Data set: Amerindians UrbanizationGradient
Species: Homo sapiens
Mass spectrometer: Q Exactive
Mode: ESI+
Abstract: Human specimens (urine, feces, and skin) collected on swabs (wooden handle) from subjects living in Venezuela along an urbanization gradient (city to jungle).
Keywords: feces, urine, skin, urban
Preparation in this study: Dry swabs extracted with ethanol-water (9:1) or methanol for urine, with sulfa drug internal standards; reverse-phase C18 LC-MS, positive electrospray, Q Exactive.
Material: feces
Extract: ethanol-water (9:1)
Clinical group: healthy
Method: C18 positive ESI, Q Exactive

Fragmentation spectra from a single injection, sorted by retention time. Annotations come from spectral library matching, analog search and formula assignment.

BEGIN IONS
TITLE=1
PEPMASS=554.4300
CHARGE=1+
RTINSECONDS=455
57.034 12 C3H5O+
57.070 39 C4H9+
59.050 30 C3H7O+
60.045 6
67.054 7 C5H7+
71.086 39 C5H11+
73.029 100 C3H5O2+
73.096 6
81.070 8 C6H9+
85.101 27 C6H13+
87.044 8 C4H7O2+
89.060 99 C4H9O2+
93.872 6
94.856 6
95.085 9 C7H11+
99.080 5 C6H11O+
117.091 7 C6H13O2+
133.086 71
163.149 6 C12H19+
183.210 6 C13H27+
223.905 5
327.202 12 C14H31O8+
431.883 7
447.345 7
536.531 7
554.424 8 C28H60NO9+ precursor
END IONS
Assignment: Ion C28H60NO9+, likely [M+NH4]+ of C28H56O9; structure open.
Ranked candidates for C28H56O9 [M+NH4]+: CCCCCCCCCCCCCC(=O)OCCOCCOCCOCCOCCOCCOCCO (0.13) | none of these (0.87)

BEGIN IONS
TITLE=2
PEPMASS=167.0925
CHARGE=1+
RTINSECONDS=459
59.061 2
83.061 4 C4H7N2+
109.076 5 C6H9N2+
124.087 34 C6H10N3+
125.082 100 C5H9N4+
126.086 3
148.087 3
150.103 6
167.092 11 C7H11N4O+ precursor
END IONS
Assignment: Ion C7H11N4O+, likely [M+H]+ of C7H10N4O; structure open.
Ranked candidates for C7H10N4O [M+H]+: CC(=O)Nc1nc(C)nc(C)n1 (in silico) (0.06) | CC(=O)Nc1nnc(C)c(C)n1 (in silico) (0.05) | N-[6-(methylamino)pyrimidin-4-yl]acetamide, CNc1cc(NC(C)=O)ncn1 (0.04) | none of these (0.85)

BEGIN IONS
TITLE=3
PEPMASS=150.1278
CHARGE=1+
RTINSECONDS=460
58.066 14 C3H8N+
67.030 8
91.054 98 C7H7+
92.058 3
109.076 3
110.084 2
150.128 100 C10H16N+ precursor
END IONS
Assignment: Composition C10H16N+; not identified further.

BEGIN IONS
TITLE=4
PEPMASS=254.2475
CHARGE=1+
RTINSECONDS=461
55.055 10 C4H7+
57.070 15 C4H9+
60.045 19 C2H6NO+
67.054 1
69.070 34 C5H9+
71.086 7 C5H11+
72.081 2
81.070 2
83.086 30 C6H11+
85.101 6 C6H13+
95.085 2
97.101 19 C7H13+
100.112 1
111.117 13 C8H15+
118.065 3
123.117 2
125.132 6 C9H17+
139.148 1
185.890 1
195.174 1
195.211 4 C14H27+
212.118 3
212.237 49 C14H30N+
213.110 3
213.241 2
254.248 100 C16H32NO+ precursor
END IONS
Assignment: Ion C16H32NO+, likely [M+H]+ of C16H31NO; structure open.

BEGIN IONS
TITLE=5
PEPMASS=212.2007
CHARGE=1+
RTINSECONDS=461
55.055 12 C4H7+
57.070 10 C4H9+
58.066 4 C3H8N+
60.045 30 C2H6NO+
69.070 19 C5H9+
71.086 6 C5H11+
83.086 54 C6H11+
86.097 4 C5H12N+
91.054 19 C7H7+
94.065 5 C6H8N+
95.086 5 C7H11+
97.101 48 C7H13+
111.117 8 C8H15+
119.061 6
128.107 2
129.048 12
131.027 4
135.116 4
145.043 20
153.091 5
153.127 11 C10H17O+
153.164 15 C11H21+
170.190 59 C11H24N+
179.100 5
195.092 2
195.131 13
197.110 6
212.201 100 C13H26NO+ precursor
END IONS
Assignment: Composition C13H26NO+; not identified further.

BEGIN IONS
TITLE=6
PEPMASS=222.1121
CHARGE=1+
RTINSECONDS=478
58.066 58 C3H8N+
59.074 3
84.960 4
90.977 3
91.054 18 C7H7+
93.070 3 C7H9+
95.086 2 C7H11+
107.085 2 C8H11+
111.968 29
119.049 57 C8H7O+
129.979 9
135.044 20 C8H7O2+
139.963 21
153.980 10
157.974 21
163.039 11 C9H7O3+
175.028 3
175.962 4
176.069 3
176.980 17
178.123 53 C11H16NO+
194.991 3
198.019 8
198.928 3
198.978 4
199.997 25
200.015 3
222.113 100 C12H16NO3+ precursor
END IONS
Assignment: Composition C12H16NO3+; not identified further.
Ranked candidates for C12H16NO3 [M]+: C[N+](C)(C)CC(=O)c1ccc(C(=O)O)cc1 (in silico) (0.10) | C[N+](C)(C)C(C(=O)O)C(=O)c1ccccc1 (in silico) (0.10) | none of these (0.80)

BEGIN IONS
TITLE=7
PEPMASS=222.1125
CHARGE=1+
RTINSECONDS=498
58.066 44 C3H8N+
59.074 3
86.044 2
90.977 3
91.054 14 C7H7+
95.086 3 C7H11+
107.049 2 C7H7O+
119.049 46 C8H7O+
119.086 2
121.101 2
135.044 13 C8H7O2+
147.081 2
149.023 2 C8H5O3+
153.980 2
157.974 3
163.039 13 C9H7O3+
163.076 2 C10H11O2+
163.111 2
175.027 3
176.981 10
177.091 2 C11H13O2+
178.123 48 C11H16NO+
181.085 2 C10H13O3+
193.038 2
199.996 12
200.015 3
215.089 2
222.113 100 C12H16NO3+ precursor
END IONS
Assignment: Composition C12H16NO3+; not identified further.
Ranked candidates for C12H16NO3 [M]+: C[N+](C)(C)CC(=O)c1ccc(C(=O)O)cc1 (in silico) (0.10) | C[N+](C)(C)C(C(=O)O)C(=O)c1ccccc1 (in silico) (0.10) | none of these (0.80)

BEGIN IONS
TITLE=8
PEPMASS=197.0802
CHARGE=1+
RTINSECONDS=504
73.029 35 C3H5O2+
81.070 15 C6H9+
93.070 13 C7H9+
95.049 6 C6H7O+
95.086 8 C7H11+
105.070 6 C8H9+
107.085 7 C8H11+
109.065 8 C7H9O+
109.101 7 C8H13+
113.964 24
125.060 23 C7H9O2+
131.974 13
133.101 15
137.060 17 C8H9O2+
137.096 14
144.965 6
149.961 8
151.039 100 C8H7O3+
151.075 14 C9H11O2+
151.112 7
172.953 29
174.985 44
175.028 6
179.070 39 C10H11O3+
179.107 24
179.143 6
190.963 6
197.080 21 C10H13O4+ precursor
END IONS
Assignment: Ion C10H13O4+, likely [M+H]+ of C10H12O4; structure open.
Ranked candidates for C10H12O4 [M+H]+: beta-Hydroxypropiovanillone, COc1cc(C(=O)CCO)ccc1O (0.15) | none of these (0.85)

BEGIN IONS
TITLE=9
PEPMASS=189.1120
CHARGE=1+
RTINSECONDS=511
55.018 3
55.055 33 C4H7+
67.055 10 C5H7+
69.034 8 C4H5O+
79.054 8 C6H7+
81.070 11 C6H9+
83.086 36 C6H11+
84.045 3
84.081 9
86.060 3
86.096 3
93.070 15 C7H9+
95.086 3
97.101 100 C7H13+
105.070 7 C8H9+
107.085 27 C8H11+
119.086 4
125.096 88 C8H13O+
126.091 11
130.065 10
133.101 3
135.081 9 C9H11O+
143.086 3
145.102 3
153.091 7 C9H13O2+
171.102 7 C9H15O3+
171.116 3
189.112 35 C9H17O4+ precursor
END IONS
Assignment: Ion C9H17O4+, likely [M+H]+ of C9H16O4; structure open.
Ranked candidates for C9H16O4 [M+H]+: Azelaic acid, O=C(O)CCCCCCCC(=O)O (0.25) | 3-ethylheptanedioic acid, CCC(CCCC(=O)O)CC(=O)O (0.03) | 3,4-dimethylheptanedioic acid, CC(CCC(=O)O)C(C)CC(=O)O (0.03) | none of these (0.69)

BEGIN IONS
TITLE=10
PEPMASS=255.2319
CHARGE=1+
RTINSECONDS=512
55.055 48 C4H7+
57.070 94 C4H9+
67.055 32 C5H7+
69.070 94 C5H9+
71.086 100 C5H11+
79.054 16 C6H7+
81.070 61 C6H9+
83.086 99 C6H11+
85.101 39 C6H13+
93.070 52 C7H9+
95.086 88 C7H11+
97.065 42 C6H9O+
97.101 68 C7H13+
107.086 58 C8H11+
109.102 53 C8H13+
111.080 51 C7H11O+
121.101 62
123.117 28 C9H15+
125.096 34 C8H13O+
135.117 80
139.112 38 C9H15O+
149.133 58
153.128 31 C10H17O+
163.149 31
173.133 28
195.138 15
219.211 69 C16H27+
237.222 38 C16H29O+
END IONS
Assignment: Composition C16H31O2+; not identified further.

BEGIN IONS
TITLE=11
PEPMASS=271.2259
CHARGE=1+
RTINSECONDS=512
57.070 49 C4H9+
67.055 30 C5H7+
69.070 50 C5H9+
71.050 11
71.086 33 C5H11+
81.070 79 C6H9+
83.086 32 C6H11+
85.101 13
93.070 10 C7H9+
95.086 100 C7H11+
97.101 40 C7H13+
99.080 12
105.070 22 C8H9+
107.086 25 C8H11+
109.101 46 C8H13+
111.117 14 C8H15+
113.096 28
119.086 25
121.101 24
123.117 25 C9H15+
133.101 31
135.117 11
137.096 11
147.117 24
156.011 12
161.133 24
217.196 29 C16H25+
225.221 12
END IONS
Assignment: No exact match. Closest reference: 8-hydroxy-8-(3-octyloxiran-2-yl)octanoic acid, CCCCCCCCC1OC1C(O)CCCCCCC(=O)O ([M+H]+ 315.2530), shifted by -44.0262 (-C2H4O). Likely C16H30O3, observed as [M+H]+. The link is tentative.

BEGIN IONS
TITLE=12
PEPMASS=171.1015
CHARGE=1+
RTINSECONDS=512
55.018 13 C3H3O+
55.055 100 C4H7+
57.034 3
67.055 19 C5H7+
69.034 9 C4H5O+
69.070 22 C5H9+
71.049 6 C4H7O+
72.045 40
79.054 21 C6H7+
81.070 23 C6H9+
83.049 9 C5H7O+
83.086 74 C6H11+
85.065 2
89.071 58
93.070 15 C7H9+
97.065 9 C6H9O+
97.101 94 C7H13+
99.044 4 C5H7O2+
107.086 35 C8H11+
109.065 5 C7H9O+
111.044 17 C6H7O2+
111.080 11 C7H11O+
125.060 6 C7H9O2+
125.096 36 C8H13O+
126.091 10
135.080 8 C9H11O+
139.039 16
153.091 11 C9H13O2+
END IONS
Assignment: Composition C9H15O3+; not identified further.
Ranked candidates: Azelaic acid, O=C(O)CCCCCCCC(=O)O as [M+H-H2O]+ (0.23) | 3-pentan-3-yloxolane-2,5-dione, CCC(CC)C1CC(=O)OC1=O as [M+H]+ (0.04) | none of these (0.73)

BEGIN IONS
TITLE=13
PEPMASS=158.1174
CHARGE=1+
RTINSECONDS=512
55.055 32 C4H7+
55.935 11
57.034 7 C3H5O+
67.055 9 C5H7+
69.070 43 C5H9+
70.065 10 C4H8N+
71.049 9 C4H7O+
81.070 11 C6H9+
83.049 6 C5H7O+
83.086 22 C6H11+
93.070 13 C7H9+
95.086 16 C7H11+
97.008 9
97.065 100 C6H9O+
97.101 12 C7H13+
106.992 10
111.081 9 C7H11O+
111.968 9
112.076 18 C6H10NO+
113.060 11 C6H9O2+
117.960 7
125.003 23
128.951 15
131.086 8
139.075 10
141.091 19 C8H13O2+
146.961 7
158.118 84 C8H16NO2+ precursor
END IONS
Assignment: Composition C8H16NO2+; not identified further.

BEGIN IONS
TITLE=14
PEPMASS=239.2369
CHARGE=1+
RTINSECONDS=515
55.055 25 C4H7+
57.070 100 C4H9+
67.055 37 C5H7+
69.070 36 C5H9+
71.050 9 C4H7O+
71.086 80 C5H11+
81.070 63 C6H9+
83.086 30 C6H11+
85.065 10 C5H9O+
85.101 32 C6H13+
89.060 21
93.070 18 C7H9+
95.049 19
95.086 99 C7H11+
97.101 25 C7H13+
99.080 9 C6H11O+
107.086 9 C8H11+
109.065 10
109.101 53 C8H13+
119.085 20
123.081 17
123.117 20 C9H15+
137.096 8
161.096 9
172.977 9
179.106 21
203.180 20
221.153 18
END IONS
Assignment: Composition C16H31O+; not identified further.

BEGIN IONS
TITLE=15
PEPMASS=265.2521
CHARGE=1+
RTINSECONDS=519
55.055 38 C4H7+
57.070 35 C4H9+
67.055 46 C5H7+
69.070 79 C5H9+
71.049 17 C4H7O+
71.086 25 C5H11+
79.054 10 C6H7+
81.070 99 C6H9+
83.086 74 C6H11+
93.070 41 C7H9+
95.049 9
95.086 94 C7H11+
97.065 26 C6H9O+
97.101 69 C7H13+
99.044 9
99.080 9 C6H11O+
107.086 31 C8H11+
109.101 62 C8H13+
111.081 10 C7H11O+
111.117 26 C8H15+
121.101 69
123.117 36 C9H15+
135.117 67
149.133 43 C11H17+
163.148 21 C12H19+
247.132 9
247.242 61 C18H31+
265.252 100 C18H33O+ precursor
END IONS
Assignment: C18H34O2, seen as [M+H-H2O]+: FA 18:1. Double-bond position and branching are not determined.

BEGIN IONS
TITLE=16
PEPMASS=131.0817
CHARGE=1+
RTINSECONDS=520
55.055 5 C4H7+
57.034 8 C3H5O+
57.070 4 C4H9+
67.055 21
69.070 15
70.065 5 C4H8N+
71.049 7 C4H7O+
72.045 4 C3H6NO+
72.938 5
84.045 16 C4H6NO+
84.081 47
85.029 19 C4H5O2+
85.076 100 C4H9N2+
86.060 23 C4H8NO+
86.096 29
90.055 45 C3H8NO2+
91.054 5
95.049 7
95.085 20
97.008 6
99.003 5
103.054 29
107.950 8
113.060 8
114.055 24 C5H8NO2+
122.019 20
125.961 5
131.082 82 C5H11N2O2+ precursor
END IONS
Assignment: Composition C5H11N2O2+; not identified further. Likely class: Carboxylic acids and derivatives.

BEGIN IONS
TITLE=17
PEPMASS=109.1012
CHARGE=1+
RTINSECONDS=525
55.055 9 C4H7+
67.055 100 C5H7+
67.935 52
68.935 6
68.943 2
79.054 12 C6H7+
80.058 2
81.034 7
81.070 35 C6H9+
85.007 7
87.004 6
93.045 3
105.003 6
109.101 62 C8H13+ precursor
END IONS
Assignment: Composition C8H13+; not identified further.
Ranked candidates for C8H12 [M+H]+: 4-Vinylcyclohexene, C=CC1CC=CCC1 (0.06) | 1,3-Octadiene, C1=CCCCCC=C1 (0.04) | none of these (0.90)

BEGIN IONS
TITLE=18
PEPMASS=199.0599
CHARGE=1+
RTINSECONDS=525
55.055 13 C4H7+
57.070 7
69.070 17 C5H9+
74.097 61
81.070 8 C6H9+
83.086 17 C6H11+
85.028 8 C4H5O2+
93.070 11 C7H9+
95.049 28 C6H7O+
97.101 10
100.076 20
107.085 10
109.101 4
111.081 8 C7H11O+
111.117 7
121.101 8
123.044 16 C7H7O2+
125.096 7
126.972 8
135.080 13
135.117 4
139.075 8
140.047 100 C7H8O3+•
153.091 10
155.070 20 C8H11O3+
163.149 8
174.972 7
181.086 13
END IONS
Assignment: Ion C9H11O5+, likely [M+H]+ of C9H10O5; structure open.
Ranked candidates for C9H10O5 [M+H]+: Syringic acid, COc1cc(C(=O)O)cc(OC)c1O (0.23) | 3-Hydroxy-4,5-dimethoxybenzoic acid, COc1cc(C(=O)O)cc(O)c1OC (0.16) | none of these (0.61)

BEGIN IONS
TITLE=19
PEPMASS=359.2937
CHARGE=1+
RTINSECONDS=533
67.055 10 C5H7+
71.086 9
81.070 61 C6H9+
83.086 23 C6H11+
93.070 24 C7H9+
95.086 88 C7H11+
107.086 50 C8H11+
109.101 63 C8H13+
121.101 55
123.117 26 C9H15+
133.101 13
135.117 82
137.132 8 C10H17+
147.117 12 C11H15+
149.133 88 C11H17+
161.133 12 C12H17+
163.148 49 C12H19+
173.134 9
177.164 28 C13H21+
181.122 21 C11H17O2+
189.164 8 C14H21+
195.138 31 C12H19O2+
203.180 8 C15H23+
217.197 8 C16H25+
249.185 19 C16H25O2+
323.272 9 C24H35+
341.283 24 C24H37O+
359.294 100 C24H39O2+ precursor
END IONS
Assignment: [M+H-H2O]+ of Lithocholic acid (C24H40O3); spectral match. CC(CCC(=O)O)C1CCC2C3CCC4CC(O)CCC4(C)C3CCC12C Regioisomers cannot be ruled out by MS2.
